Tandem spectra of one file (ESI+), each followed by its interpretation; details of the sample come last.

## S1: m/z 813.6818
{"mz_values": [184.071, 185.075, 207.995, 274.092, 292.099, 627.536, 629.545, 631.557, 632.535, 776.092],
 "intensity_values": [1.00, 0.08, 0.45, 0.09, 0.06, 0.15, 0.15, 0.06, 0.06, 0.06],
 "ann": ["", "", "", "", "", "", "", "", "C36H75NO5P+", ""]}
Identity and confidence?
Level 3: SM 42:2;O2 | C47H93N2O6P | [M+H]+. It comes off at 6.0 min.

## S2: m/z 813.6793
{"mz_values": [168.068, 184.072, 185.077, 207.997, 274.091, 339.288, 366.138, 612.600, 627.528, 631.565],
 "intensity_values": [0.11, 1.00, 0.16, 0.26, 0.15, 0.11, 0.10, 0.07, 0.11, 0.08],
 "ann": ["", "", "", "", "", "C21H39O3+", "", "", "", ""]}
Best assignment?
Lipid: SM 42:2;O2 (C47H93N2O6P, [M+H]+). Only the total of carbons and double bonds is known. It comes off at 6.1 min.

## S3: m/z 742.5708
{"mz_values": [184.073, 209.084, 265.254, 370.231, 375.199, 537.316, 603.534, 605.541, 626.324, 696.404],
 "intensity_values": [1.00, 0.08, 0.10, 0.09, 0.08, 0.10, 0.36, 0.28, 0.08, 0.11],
 "ann": ["", "", "C18H33O+", "", "", "", "C39H71O4+", "", "", ""]}
Best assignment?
[M+H]+ of PC O-34:3, C42H80NO7P (rule-based lipid annotation). It comes off at 6.2 min.

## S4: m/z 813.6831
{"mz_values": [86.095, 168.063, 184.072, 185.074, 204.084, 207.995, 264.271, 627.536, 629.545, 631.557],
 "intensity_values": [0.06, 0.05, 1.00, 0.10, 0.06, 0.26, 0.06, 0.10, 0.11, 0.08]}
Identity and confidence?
sphingomyelin; SM 42:2;O2; C47H93N2O6P; [M+H]+. It comes off at 6.2 min.

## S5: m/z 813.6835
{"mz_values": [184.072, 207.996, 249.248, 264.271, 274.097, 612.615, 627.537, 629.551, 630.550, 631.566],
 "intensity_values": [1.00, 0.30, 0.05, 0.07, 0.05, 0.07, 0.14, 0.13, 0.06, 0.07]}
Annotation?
Lipid: SM 42:2;O2 (C47H93N2O6P, [M+H]+). It comes off at 6.2 min.

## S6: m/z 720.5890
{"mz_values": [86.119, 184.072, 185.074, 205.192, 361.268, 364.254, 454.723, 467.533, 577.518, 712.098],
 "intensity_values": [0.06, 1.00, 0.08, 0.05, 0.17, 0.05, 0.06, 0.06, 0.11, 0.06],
 "ann": ["", "", "", "", "", "", "", "", "C37H69O4+", ""]}
What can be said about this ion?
Lipid: PC O-32:0 (C40H82NO7P, [M+H]+). Sum composition; the individual chains are not resolved. It comes off at 6.3 min.

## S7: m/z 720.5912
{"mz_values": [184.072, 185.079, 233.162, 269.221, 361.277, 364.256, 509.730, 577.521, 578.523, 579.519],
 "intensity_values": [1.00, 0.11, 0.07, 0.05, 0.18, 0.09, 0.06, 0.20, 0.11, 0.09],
 "ann": ["", "C9H13O4+", "", "", "", "", "", "C37H69O4+", "C33H73NO4P+", ""]}
Annotation?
[M+H]+ of PC O-32:0, C40H82NO7P (rule-based lipid annotation). It comes off at 6.3 min.

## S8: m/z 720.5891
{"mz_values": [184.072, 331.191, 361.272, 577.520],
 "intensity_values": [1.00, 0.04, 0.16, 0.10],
 "ann": ["", "", "C23H37O3+", "C37H69O4+"]}
Annotation?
Level 3: PC O-32:0 | C40H82NO7P | [M+H]+. It comes off at 6.3 min.

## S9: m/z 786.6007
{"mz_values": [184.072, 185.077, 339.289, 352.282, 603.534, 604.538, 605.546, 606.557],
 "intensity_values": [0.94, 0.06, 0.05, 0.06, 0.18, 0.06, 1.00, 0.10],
 "ann": ["", "", "C21H39O3+", "C21H38NO3+", "C39H71O4+", "", "", ""]}
Identity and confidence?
Lipid: PC 36:2 (C44H84NO8P, [M+H]+). It comes off at 6.4 min.

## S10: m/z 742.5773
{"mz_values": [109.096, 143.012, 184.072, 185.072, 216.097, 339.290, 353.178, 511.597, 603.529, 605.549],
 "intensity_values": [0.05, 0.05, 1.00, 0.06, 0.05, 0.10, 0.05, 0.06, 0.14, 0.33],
 "ann": ["", "", "", "", "C6H19NO5P+", "C21H39O3+", "", "", "", "C39H73O4+"]}
Which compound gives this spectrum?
Lipid: PC O-34:3 (C42H80NO7P, [M+H]+). It comes off at 6.4 min.

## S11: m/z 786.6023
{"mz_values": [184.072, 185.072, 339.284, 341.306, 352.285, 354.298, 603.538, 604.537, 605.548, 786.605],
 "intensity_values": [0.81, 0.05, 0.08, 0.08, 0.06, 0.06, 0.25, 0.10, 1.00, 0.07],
 "ann": ["", "", "", "", "C21H38NO3+", "C21H40NO3+", "C39H71O4+", "C35H75NO4P+", "C39H73O4+", "C44H85NO8P+ precursor"]}
Identity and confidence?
phosphatidylcholine; PC 36:2; C44H84NO8P; [M+H]+. It comes off at 6.4 min.

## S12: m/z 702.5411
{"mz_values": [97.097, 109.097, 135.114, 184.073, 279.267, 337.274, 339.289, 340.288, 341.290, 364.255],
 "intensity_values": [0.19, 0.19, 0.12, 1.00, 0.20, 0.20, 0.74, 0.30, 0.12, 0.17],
 "ann": ["", "", "", "", "C19H35O+", "C21H37O3+", "C21H39O3+", "", "", ""]}
What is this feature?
Composition C39H77NO7P+; not identified further. It comes off at 6.4 min.

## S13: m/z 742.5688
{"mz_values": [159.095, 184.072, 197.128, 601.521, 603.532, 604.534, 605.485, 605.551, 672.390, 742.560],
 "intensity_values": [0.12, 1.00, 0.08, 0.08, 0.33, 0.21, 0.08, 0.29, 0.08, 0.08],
 "ann": ["", "", "C8H22O3P+", "C39H69O4+", "C39H71O4+", "", "C34H70O6P+", "C39H73O4+", "", ""]}
Best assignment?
ether phosphatidylcholine; PC O-34:3; C42H80NO7P; [M+H]+. It comes off at 6.5 min.

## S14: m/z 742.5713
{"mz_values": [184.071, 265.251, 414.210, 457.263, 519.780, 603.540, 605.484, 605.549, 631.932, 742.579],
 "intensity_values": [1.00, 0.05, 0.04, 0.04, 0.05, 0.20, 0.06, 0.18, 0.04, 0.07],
 "ann": ["", "C18H33O+", "", "", "", "", "C34H70O6P+", "C39H73O4+", "", "C42H81NO7P+ precursor"]}
What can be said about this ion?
ether phosphatidylcholine; PC O-34:3; C42H80NO7P; [M+H]+. It comes off at 6.5 min.

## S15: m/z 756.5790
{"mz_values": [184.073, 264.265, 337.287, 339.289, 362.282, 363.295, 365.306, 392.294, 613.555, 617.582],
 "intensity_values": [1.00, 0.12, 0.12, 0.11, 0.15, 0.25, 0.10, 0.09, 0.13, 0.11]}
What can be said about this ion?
Unassigned. It comes off at 6.6 min.

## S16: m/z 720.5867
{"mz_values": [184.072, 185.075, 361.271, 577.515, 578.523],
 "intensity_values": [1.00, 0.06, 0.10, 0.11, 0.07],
 "ann": ["", "", "C23H37O3+", "C37H69O4+", "C33H73NO4P+"]}
Annotation?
Level 3: PC O-32:0 | C40H82NO7P | [M+H]+. It comes off at 6.8 min.

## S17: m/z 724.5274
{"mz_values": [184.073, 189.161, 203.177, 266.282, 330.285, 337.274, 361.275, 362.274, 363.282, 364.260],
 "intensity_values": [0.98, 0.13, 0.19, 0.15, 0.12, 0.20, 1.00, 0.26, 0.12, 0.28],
 "ann": ["", "", "C15H23+", "C18H36N+", "", "C21H37O3+", "C23H37O3+", "", "", ""]}
Annotation?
Composition C41H75NO7P+; not identified further. Class: Glycerophospholipids. It comes off at 6.8 min.

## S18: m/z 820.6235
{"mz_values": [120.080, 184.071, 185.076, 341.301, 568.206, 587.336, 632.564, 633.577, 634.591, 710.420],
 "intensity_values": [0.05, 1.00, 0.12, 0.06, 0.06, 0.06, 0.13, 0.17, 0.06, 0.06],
 "ann": ["C8H10N+", "", "", "", "", "", "", "", "", ""]}
Identity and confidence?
[M+H]+ of PC O-40:6, C48H86NO7P (rule-based lipid annotation). It comes off at 6.9 min.

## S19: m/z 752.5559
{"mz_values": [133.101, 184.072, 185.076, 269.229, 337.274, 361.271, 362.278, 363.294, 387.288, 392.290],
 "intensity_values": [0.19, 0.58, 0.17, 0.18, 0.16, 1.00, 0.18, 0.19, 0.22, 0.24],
 "ann": ["C10H13+", "", "", "", "C21H37O3+", "C23H37O3+", "", "", "C25H39O3+", ""]}
Annotation?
Composition C43H79NO7P+; not identified further. It comes off at 6.9 min.

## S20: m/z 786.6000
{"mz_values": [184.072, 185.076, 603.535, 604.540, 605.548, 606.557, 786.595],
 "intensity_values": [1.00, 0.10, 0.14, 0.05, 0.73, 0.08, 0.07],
 "ann": ["", "", "C39H71O4+", "", "C39H73O4+", "", "C44H85NO8P+ precursor"]}
What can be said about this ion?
Lipid: PC 36:2 (C44H84NO8P, [M+H]+). It comes off at 6.9 min.

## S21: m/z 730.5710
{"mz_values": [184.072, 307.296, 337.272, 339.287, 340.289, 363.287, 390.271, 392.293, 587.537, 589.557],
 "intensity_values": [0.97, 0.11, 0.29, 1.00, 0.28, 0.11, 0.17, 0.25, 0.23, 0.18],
 "ann": ["", "", "C21H37O3+", "C21H39O3+", "", "C23H39O3+", "", "", "C39H71O3+", "C39H73O3+"]}
Best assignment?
Composition C41H81NO7P+; not identified further. It comes off at 6.9 min.

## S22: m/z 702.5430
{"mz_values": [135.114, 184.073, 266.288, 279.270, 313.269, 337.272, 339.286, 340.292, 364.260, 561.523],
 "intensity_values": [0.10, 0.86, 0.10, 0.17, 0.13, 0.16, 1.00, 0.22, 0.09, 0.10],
 "ann": ["", "", "", "C19H35O+", "", "C21H37O3+", "C21H39O3+", "", "", "C37H69O3+"]}
Best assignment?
Composition C39H77NO7P+; not identified further. Class: Glycerophospholipids. It comes off at 7.0 min.

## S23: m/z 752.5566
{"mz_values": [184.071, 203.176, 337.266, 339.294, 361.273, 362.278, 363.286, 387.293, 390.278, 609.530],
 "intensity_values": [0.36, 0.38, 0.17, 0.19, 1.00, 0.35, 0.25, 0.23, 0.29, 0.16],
 "ann": ["", "", "", "", "C23H37O3+", "", "C23H39O3+", "", "", ""]}
Best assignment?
Composition C43H79NO7P+; not identified further. It comes off at 7.0 min.

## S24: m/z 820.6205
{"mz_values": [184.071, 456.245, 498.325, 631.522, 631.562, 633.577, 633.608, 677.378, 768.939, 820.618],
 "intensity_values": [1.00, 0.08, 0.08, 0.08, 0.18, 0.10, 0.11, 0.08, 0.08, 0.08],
 "ann": ["", "", "", "", "C41H75O4+", "", "", "", "", "C48H87NO7P+ precursor"]}
Best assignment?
ether phosphatidylcholine; PC O-40:6; C48H86NO7P; [M+H]+. It comes off at 7.0 min.

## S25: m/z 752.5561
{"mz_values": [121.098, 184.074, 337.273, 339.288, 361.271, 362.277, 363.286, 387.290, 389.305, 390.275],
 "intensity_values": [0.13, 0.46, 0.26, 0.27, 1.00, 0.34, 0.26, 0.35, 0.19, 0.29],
 "ann": ["", "", "C21H37O3+", "C21H39O3+", "C23H37O3+", "", "C23H39O3+", "C25H39O3+", "C25H41O3+", ""]}
Best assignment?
Composition C43H79NO7P+; not identified further. It comes off at 7.0 min.

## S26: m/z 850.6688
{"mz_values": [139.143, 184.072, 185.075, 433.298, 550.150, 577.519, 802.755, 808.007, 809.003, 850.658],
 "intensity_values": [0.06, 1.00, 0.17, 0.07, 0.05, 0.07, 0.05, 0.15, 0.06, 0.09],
 "ann": ["", "", "", "", "", "C37H69O4+", "", "", "", "C50H93NO7P+ precursor"]}
Identity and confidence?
[M+H]+ of PC O-42:5, C50H92NO7P (rule-based lipid annotation). It comes off at 7.1 min.

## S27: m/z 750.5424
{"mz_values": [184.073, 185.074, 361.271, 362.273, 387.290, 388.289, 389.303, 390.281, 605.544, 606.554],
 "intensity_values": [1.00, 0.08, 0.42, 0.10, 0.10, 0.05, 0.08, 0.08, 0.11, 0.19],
 "ann": ["", "", "C23H37O3+", "", "C25H39O3+", "", "C25H41O3+", "", "", "C42H72NO+"]}
What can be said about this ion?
Composition C43H77NO7P+; not identified further. It comes off at 7.2 min.

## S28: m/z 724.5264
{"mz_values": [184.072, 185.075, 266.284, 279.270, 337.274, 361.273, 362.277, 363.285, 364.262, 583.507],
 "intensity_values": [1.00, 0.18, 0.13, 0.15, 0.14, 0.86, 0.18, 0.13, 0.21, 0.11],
 "ann": ["", "", "C18H36N+", "C19H35O+", "C21H37O3+", "C23H37O3+", "", "", "", "C39H67O3+"]}
What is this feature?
Composition C41H75NO7P+; not identified further. It comes off at 7.3 min.

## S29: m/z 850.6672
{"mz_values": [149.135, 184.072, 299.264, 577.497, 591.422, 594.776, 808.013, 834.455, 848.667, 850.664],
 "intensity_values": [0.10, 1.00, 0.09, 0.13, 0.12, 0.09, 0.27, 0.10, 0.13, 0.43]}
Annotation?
[M+H]+ of PC O-42:5, C50H92NO7P (rule-based lipid annotation). It comes off at 7.4 min.

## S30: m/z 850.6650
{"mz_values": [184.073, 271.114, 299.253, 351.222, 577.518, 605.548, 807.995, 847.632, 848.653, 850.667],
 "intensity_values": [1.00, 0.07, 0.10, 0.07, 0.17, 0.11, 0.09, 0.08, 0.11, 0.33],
 "ann": ["", "", "", "", "C37H69O4+", "C39H73O4+", "", "", "", "C50H93NO7P+ precursor"]}
Identity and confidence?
[M+H]+ of PC O-42:5, C50H92NO7P (rule-based lipid annotation). It comes off at 7.4 min.

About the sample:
Sample origin: Homo sapiens
Acquired on: maXis
This injection: blank or medium control
Material: sputum
Clinical group: cystic fibrosis
Method: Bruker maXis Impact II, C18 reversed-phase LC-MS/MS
Extract: ethyl acetate and methanol
Title: Longitudinal CF Sputum Samples
